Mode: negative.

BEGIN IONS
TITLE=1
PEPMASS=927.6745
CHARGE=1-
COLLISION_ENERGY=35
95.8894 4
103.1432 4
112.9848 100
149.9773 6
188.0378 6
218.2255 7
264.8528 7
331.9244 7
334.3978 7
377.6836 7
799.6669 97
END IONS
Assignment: Composition C49H97N2NaO10P-; not identified further. Another ion of the same compound would help confirm this. RT = 576 s.
Peak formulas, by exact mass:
112.9848 C2H2NaO4-

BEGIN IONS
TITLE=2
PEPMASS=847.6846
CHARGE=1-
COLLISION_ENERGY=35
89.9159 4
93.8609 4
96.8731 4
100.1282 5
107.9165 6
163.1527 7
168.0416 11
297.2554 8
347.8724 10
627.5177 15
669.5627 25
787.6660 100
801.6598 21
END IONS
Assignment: Lipid: SM 41:0;O2 (C46H95N2O6P, [M+HCOO]-). RT = 576 s.
Peak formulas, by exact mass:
168.0416 C4H11NO4P-
787.6660 C45H92N2O6P-

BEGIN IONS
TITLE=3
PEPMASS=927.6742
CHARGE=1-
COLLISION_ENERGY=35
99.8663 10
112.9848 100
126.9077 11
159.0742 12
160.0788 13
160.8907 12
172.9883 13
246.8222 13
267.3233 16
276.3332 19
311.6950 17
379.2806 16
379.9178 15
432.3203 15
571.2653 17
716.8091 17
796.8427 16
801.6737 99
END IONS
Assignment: Composition C49H97N2NaO10P-; not identified further. Another ion of the same compound would help confirm this. RT = 577 s.
Peak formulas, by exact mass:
112.9848 C2H2NaO4-
159.0742 C4H12N2NaO3-

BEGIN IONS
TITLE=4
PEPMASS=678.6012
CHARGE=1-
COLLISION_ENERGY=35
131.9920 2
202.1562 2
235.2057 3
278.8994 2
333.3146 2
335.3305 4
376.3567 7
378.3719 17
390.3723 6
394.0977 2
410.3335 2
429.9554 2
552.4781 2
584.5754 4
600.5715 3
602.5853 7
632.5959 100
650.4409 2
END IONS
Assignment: Composition C42H80NO5-; not identified further. RT = 579 s.
Peak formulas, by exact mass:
376.3567 C25H46NO-
378.3719 C25H48NO-
390.3723 C26H48NO-
602.5853 C40H76NO2-
632.5959 C41H78NO3-

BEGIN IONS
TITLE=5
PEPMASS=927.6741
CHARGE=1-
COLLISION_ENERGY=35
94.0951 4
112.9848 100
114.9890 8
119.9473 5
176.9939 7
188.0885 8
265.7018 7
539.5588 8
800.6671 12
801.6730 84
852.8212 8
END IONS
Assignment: Composition C49H97N2NaO10P-; not identified further. Another ion of the same compound would help confirm this. RT = 579 s.
Peak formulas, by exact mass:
112.9848 C2H2NaO4-
188.0885 C6H15NNaO4-
539.5588 C39H71-

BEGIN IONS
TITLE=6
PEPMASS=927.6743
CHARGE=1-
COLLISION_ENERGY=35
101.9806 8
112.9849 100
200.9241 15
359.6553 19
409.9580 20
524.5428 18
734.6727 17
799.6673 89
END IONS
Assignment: Composition C49H97N2NaO10P-; not identified further. Another ion of the same compound would help confirm this. RT = 585 s.
Peak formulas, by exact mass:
112.9849 C2H2NaO4-

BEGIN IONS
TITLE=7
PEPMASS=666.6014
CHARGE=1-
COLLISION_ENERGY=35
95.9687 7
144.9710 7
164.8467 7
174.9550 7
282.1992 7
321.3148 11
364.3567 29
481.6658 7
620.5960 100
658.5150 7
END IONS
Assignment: Composition C41H80NO5-; not identified further. Class: Sphingolipids. RT = 587 s.
Peak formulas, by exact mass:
321.3148 C22H41O-
364.3567 C24H46NO-
620.5960 C40H78NO3-

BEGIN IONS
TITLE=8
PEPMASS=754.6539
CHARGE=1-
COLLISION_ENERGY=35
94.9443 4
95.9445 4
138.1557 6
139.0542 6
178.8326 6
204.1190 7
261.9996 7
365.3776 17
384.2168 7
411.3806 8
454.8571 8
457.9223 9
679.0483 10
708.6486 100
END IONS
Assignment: Composition C45H88NO7-; not identified further. Class: Sphingolipids. RT = 589 s.
Peak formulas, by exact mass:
139.0542 C11H7-
365.3776 C25H49O-
411.3806 C26H51O3-
708.6486 C44H86NO5-

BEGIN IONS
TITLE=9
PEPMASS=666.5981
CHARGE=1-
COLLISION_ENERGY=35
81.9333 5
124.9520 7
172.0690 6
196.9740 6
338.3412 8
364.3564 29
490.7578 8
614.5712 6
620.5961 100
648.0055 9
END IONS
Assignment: Composition C41H80NO5-; not identified further. Class: Sphingolipids. RT = 590 s.
Peak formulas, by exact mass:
338.3412 C22H44NO-
364.3564 C24H46NO-
614.5712 C37H76NO5-
620.5961 C40H78NO3-

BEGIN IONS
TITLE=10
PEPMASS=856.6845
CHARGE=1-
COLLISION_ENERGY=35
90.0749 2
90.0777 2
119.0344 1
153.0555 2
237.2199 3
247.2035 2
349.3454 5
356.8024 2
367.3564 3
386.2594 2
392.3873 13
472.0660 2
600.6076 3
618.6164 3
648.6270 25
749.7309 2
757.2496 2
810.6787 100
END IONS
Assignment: Composition C49H94NO10-; not identified further. Class: Sphingolipids. RT = 592 s.
Peak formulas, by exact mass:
349.3454 C24H45O-
392.3873 C26H50NO-
648.6270 C42H82NO3-
810.6787 C48H92NO8-

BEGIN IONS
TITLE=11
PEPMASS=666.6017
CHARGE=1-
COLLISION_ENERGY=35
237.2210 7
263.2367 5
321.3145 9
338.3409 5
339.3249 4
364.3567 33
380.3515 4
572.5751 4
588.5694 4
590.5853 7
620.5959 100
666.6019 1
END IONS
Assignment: Composition C41H80NO5-; not identified further. Class: Sphingolipids. RT = 593 s.
Peak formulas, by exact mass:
237.2210 C16H29O-
263.2367 C18H31O-
321.3145 C22H41O-
338.3409 C22H44NO-
339.3249 C22H43O2-
364.3567 C24H46NO-
572.5751 C39H74NO-
590.5853 C39H76NO2-
620.5959 C40H78NO3-
666.6019 C41H80NO5- precursor

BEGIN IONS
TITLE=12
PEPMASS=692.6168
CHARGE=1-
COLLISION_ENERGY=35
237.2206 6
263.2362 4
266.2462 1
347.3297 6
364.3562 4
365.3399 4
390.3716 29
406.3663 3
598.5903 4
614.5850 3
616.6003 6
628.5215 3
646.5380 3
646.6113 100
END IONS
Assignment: Composition C43H82NO5-; not identified further. Class: Sphingolipids. RT = 593 s.
Peak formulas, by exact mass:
237.2206 C16H29O-
347.3297 C24H43O-
365.3399 C24H45O2-
390.3716 C26H48NO-
598.5903 C41H76NO-
616.6003 C41H78NO2-
646.6113 C42H80NO3-

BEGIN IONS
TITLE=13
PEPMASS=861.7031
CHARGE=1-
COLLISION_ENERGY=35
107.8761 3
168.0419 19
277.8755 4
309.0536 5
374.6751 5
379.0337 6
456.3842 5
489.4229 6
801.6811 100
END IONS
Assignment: sphingomyelin; SM 42:0;O2; C47H97N2O6P; [M+HCOO]-. RT = 596 s.
Peak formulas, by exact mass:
168.0419 C4H11NO4P-
456.3842 C30H50NO2-
489.4229 C27H57N2O5-
801.6811 C46H94N2O6P-

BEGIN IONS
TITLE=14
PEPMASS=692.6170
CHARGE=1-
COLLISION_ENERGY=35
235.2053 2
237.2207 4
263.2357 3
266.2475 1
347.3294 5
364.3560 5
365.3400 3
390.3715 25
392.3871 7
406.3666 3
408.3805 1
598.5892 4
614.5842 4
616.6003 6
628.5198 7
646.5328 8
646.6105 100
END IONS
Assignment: Composition C43H82NO5-; not identified further. Class: Sphingolipids. RT = 596 s.
Peak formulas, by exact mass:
237.2207 C16H29O-
347.3294 C24H43O-
364.3560 C24H46NO-
390.3715 C26H48NO-
392.3871 C26H50NO-
614.5842 C41H76NO2-
616.6003 C41H78NO2-
646.6105 C42H80NO3-

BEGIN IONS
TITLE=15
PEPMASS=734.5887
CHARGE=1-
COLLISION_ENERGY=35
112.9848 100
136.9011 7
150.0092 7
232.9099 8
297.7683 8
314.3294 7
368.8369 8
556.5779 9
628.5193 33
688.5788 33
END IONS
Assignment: Composition C42H81NNaO7-; not identified further. Another ion of the same compound would help confirm this. RT = 598 s.
Peak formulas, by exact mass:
112.9848 C2H2NaO4-
628.5193 C36H70NO7-
688.5788 C41H79NNaO5-

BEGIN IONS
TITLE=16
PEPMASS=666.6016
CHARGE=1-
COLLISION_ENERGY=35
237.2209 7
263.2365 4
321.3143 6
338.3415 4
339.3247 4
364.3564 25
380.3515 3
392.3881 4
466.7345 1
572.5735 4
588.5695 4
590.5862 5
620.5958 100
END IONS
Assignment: Composition C41H80NO5-; not identified further. Class: Sphingolipids. RT = 599 s.
Peak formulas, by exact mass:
237.2209 C16H29O-
263.2365 C18H31O-
321.3143 C22H41O-
338.3415 C22H44NO-
364.3564 C24H46NO-
590.5862 C39H76NO2-
620.5958 C40H78NO3-

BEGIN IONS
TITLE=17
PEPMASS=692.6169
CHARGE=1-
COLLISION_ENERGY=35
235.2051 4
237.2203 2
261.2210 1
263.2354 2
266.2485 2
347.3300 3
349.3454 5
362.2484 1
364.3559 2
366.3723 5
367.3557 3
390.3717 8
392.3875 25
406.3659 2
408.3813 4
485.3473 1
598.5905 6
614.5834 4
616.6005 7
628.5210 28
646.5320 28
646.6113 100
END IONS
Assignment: Composition C43H82NO5-; not identified further. RT = 601 s.
Peak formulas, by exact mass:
349.3454 C24H45O-
366.3723 C24H48NO-
390.3717 C26H48NO-
392.3875 C26H50NO-
598.5905 C41H76NO-
616.6005 C41H78NO2-
646.6113 C42H80NO3-

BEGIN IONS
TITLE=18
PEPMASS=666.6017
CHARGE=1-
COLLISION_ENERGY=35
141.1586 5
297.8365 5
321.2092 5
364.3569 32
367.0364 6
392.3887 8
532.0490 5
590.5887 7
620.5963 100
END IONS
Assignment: Composition C41H80NO5-; not identified further. Class: Sphingolipids. RT = 602 s.
Peak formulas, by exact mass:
364.3569 C24H46NO-
392.3887 C26H50NO-
590.5887 C39H76NO2-
620.5963 C40H78NO3-

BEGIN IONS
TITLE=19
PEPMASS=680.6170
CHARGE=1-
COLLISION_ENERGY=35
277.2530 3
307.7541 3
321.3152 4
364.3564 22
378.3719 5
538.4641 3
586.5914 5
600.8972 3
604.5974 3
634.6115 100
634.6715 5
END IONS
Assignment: Composition C42H82NO5-; not identified further. Class: Sphingolipids. RT = 604 s.
Peak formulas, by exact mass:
321.3152 C22H41O-
364.3564 C24H46NO-
378.3719 C25H48NO-
586.5914 C40H76NO-
634.6115 C41H80NO3-

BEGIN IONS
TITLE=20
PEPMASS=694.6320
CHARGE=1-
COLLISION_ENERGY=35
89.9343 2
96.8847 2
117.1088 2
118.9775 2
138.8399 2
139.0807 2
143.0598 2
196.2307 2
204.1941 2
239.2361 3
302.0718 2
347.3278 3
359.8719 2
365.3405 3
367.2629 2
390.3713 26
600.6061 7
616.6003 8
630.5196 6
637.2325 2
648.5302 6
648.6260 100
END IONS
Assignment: Composition C43H84NO5-; not identified further. Class: Sphingolipids. RT = 606 s.
Peak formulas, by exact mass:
390.3713 C26H48NO-
600.6061 C41H78NO-
616.6003 C41H78NO2-
648.6260 C42H82NO3-

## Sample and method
Sample origin: Homo sapiens
MS platform: Obitrap ID-X Tribrid
This injection: decomposition stage: Fresh; time: 2-10 days (fresh, pre-placement); clinical group: deceased body donor; material: tibial bone; method: HILIC, negative ESI, metabolomics
Data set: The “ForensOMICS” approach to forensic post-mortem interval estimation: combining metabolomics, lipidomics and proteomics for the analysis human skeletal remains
